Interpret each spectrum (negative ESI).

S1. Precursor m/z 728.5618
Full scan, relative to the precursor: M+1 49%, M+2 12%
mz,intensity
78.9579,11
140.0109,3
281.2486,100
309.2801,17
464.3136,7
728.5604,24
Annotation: Fragment formulas: 309.2801 C20H37O2-, 281.2486 C18H33O2-. The ion is C41H79NO7P-. Likely class: Glycerophospholipids. It comes off at 422 s. Energy setting: 40.

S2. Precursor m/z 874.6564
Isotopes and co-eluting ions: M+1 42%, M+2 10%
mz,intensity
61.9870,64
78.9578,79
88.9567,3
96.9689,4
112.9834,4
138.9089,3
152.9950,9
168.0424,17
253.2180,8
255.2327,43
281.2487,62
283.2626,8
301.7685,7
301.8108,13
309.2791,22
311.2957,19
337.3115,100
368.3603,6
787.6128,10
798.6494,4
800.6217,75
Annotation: Fragment formulas: 337.3115 C22H41O2-, 311.2957 C20H39O2-, 309.2791 C20H37O2-, 281.2487 C18H33O2-, 255.2327 C16H31O2-, 168.0424 C4H11NO4P-. The ion is C48H93NO10P-. Likely class: Glycerophospholipids. It comes off at 434 s. Energy setting: 40.

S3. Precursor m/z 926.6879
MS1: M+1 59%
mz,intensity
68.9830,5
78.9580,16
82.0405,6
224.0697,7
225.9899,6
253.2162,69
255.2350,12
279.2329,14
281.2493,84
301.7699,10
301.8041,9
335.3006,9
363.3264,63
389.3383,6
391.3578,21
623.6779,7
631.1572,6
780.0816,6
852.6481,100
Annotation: Fragment formulas: 852.6481 C49H91NO8P-, 391.3578 C26H47O2-, 363.3264 C24H43O2-, 281.2493 C18H33O2-, 253.2162 C16H29O2-, 78.9580 O3P-. Lipid: PC 42:3 (C50H94NO8P, [M+CH3COO]-). It comes off at 439 s. Energy setting: 40.

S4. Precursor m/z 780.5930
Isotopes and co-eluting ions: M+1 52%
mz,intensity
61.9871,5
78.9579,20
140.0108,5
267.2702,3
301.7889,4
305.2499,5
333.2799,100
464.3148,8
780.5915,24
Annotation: Fragment formulas: 464.3148 C23H47NO6P-, 333.2799 C22H37O2-, 140.0108 C2H7NO4P-. Likely formula C45H84NO7P ([M-H]-, ion C45H83NO7P-). Likely class: Glycerophospholipids. It comes off at 441 s. Energy setting: 40.

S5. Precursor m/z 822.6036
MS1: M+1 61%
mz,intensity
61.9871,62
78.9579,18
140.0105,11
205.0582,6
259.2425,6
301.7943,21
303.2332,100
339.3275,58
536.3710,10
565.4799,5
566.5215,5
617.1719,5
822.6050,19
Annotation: Main product ions: 339.3275 C22H43O2-, 303.2332 C20H31O2-. Head-group and chain ions give phosphatidylethanolamine: PE 20:4_22:0, C47H86NO8P, [M-H]-. It comes off at 443 s. Energy setting: 40.

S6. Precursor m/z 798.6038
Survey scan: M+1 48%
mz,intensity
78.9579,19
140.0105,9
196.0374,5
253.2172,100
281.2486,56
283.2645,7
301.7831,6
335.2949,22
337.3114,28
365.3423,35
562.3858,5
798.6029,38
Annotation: Fragment formulas: 281.2486 C18H33O2-, 253.2172 C16H29O2-. PE 40:2, C45H86NO8P, [M-H]-; phosphatidylethanolamine by its class-specific fragments. Sum composition; the individual chains are not resolved. It comes off at 449 s. Energy setting: 40.

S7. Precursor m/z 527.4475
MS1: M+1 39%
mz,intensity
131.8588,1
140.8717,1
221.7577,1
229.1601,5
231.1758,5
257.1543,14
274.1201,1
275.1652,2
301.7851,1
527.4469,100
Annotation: Assigned ions: 257.1543 C17H21O2-, 229.1601 C16H21O-. Likely formula C35H60O3 ([M-H]-, ion C35H59O3-). It comes off at 449 s. Energy setting: 40.
Chance of each structure for C35H60O3 [M-H]-: 23% CCCCCCCCCCCCCCCCCCOC(=O)C=Cc1cc(C(C)(C)C)c(O)c(C(C)(C)C)c1 | 8% CCCCCCCCCCCCCCCCCCOC(=O)C=Cc1cc(C(C)(C)C)cc(C(C)(C)C)c1O | 3% octadecyl 2-(3,5-ditert-butyl-2-hydroxyphenyl)prop-2-enoate, C=C(C(=O)OCCCCCCCCCCCCCCCCCC)c1cc(C(C)(C)C)cc(C(C)(C)C)c1O | 66% other

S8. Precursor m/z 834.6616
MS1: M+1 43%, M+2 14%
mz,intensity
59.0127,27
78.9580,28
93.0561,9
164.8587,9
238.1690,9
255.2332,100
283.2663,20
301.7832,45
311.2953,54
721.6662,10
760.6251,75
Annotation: Main product ions: 311.2953 C20H39O2-, 255.2332 C16H31O2-. [M+CH3COO]- of PC O-36:0, C44H90NO7P. It comes off at 452 s. Energy setting: 40.

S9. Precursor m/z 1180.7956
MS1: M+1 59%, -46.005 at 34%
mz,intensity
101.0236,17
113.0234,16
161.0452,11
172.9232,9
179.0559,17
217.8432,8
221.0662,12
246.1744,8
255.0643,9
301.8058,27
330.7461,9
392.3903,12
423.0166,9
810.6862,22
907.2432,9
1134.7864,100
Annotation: Assigned ions: 1134.7864 C60H112NO18-, 392.3903 C26H50NO-, 221.0662 C8H13O7-, 179.0559 C6H11O6-, 113.0234 C5H5O3-, 101.0236 C4H5O3-. The ion is C61H114NO20-. It comes off at 455 s. Energy setting: 40.

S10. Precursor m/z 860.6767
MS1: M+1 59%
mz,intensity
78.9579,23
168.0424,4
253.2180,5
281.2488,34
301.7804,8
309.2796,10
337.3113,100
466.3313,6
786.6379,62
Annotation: Fragment formulas: 786.6379 C45H89NO7P-, 337.3113 C22H41O2-. Likely formula C46H92NO7P ([M+CH3COO]-, ion C48H95NO9P-). Likely class: Glycerophospholipids. It comes off at 456 s. Energy setting: 40.

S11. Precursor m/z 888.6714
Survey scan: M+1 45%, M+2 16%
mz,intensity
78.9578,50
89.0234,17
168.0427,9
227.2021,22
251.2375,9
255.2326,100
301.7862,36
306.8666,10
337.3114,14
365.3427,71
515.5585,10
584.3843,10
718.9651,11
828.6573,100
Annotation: Fragments: 365.3427 C24H45O2-, 255.2326 C16H31O2-. Likely formula C48H94NO8P ([M+HCOO]-, ion C49H95NO10P-). Likely class: Glycerophospholipids. It comes off at 466 s. Energy setting: 40.

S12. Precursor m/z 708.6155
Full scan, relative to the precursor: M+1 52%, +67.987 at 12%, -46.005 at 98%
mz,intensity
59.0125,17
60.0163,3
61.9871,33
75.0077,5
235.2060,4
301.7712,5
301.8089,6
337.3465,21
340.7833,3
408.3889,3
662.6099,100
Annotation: Peaks explained: 662.6099 C42H80NO4-, 337.3465 C23H45O-. The ion is C43H82NO6-. Likely class: Fatty Acyls. It comes off at 468 s. Energy setting: 40.

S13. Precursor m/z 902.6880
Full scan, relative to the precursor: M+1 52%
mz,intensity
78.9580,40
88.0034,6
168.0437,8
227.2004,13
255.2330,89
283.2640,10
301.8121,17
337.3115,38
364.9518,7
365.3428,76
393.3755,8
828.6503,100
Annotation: Head-group and chain ions give phosphatidylcholine: PC 16:0_24:1, C48H94NO8P, [M+CH3COO]-. Double-bond positions are not determined. It comes off at 468 s. Energy setting: 40.

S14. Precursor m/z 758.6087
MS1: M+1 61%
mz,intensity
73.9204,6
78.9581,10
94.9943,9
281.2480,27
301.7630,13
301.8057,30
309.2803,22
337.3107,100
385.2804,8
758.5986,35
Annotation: Peaks explained: 337.3107 C22H41O2-, 309.2803 C20H37O2-, 281.2480 C18H33O2-. Likely formula C43H86NO7P ([M-H]-, ion C43H85NO7P-). Likely class: Glycerophospholipids. It comes off at 471 s. Energy setting: 40.

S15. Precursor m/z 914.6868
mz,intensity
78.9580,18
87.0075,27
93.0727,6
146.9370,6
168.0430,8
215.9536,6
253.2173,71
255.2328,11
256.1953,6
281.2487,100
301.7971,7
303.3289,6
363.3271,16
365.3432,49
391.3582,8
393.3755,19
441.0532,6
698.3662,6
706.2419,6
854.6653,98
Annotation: Assigned ions: 854.6653 C49H93NO8P-, 281.2487 C18H33O2-, 253.2173 C16H29O2-. Level 3: PC 42:2 | C50H96NO8P | [M+HCOO]-. Sum composition; the individual chains are not resolved. It comes off at 472 s. Energy setting: 40.

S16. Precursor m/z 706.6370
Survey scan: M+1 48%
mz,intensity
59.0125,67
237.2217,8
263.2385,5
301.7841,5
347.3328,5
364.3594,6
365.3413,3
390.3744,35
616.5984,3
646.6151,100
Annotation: Fragments: 646.6151 C42H80NO3-, 390.3744 C26H48NO-, 237.2217 C16H29O-. The ion is C44H84NO5-. Likely class: Sphingolipids. It comes off at 482 s. Energy setting: 40.

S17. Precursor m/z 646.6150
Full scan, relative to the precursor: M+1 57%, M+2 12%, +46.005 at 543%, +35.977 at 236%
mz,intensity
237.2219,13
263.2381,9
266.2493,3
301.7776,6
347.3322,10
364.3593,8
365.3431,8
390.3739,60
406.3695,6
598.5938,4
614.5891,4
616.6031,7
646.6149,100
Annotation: Main product ions: 390.3739 C26H48NO-, 365.3431 C24H45O2-, 364.3593 C24H46NO-, 347.3322 C24H43O-, 263.2381 C18H31O-, 237.2219 C16H29O-. The ion is C42H80NO3-. Likely class: Sphingolipids. It comes off at 483 s. Energy setting: 40.

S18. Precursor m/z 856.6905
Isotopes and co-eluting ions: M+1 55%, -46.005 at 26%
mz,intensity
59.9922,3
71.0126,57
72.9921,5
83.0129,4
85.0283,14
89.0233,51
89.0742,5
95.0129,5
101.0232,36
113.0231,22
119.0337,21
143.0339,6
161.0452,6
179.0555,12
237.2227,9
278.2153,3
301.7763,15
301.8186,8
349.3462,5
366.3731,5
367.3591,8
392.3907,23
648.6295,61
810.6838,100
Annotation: The ion is C49H94NO10-. It comes off at 484 s. Energy setting: 40.

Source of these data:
Source: Homo sapiens
MS platform: Thermo Q Exactive HF hybrid Orbitrap
Strain: A549
Time: 4 days
Material: A549 cells
Treatment: mock infection (DMEM only)
Project: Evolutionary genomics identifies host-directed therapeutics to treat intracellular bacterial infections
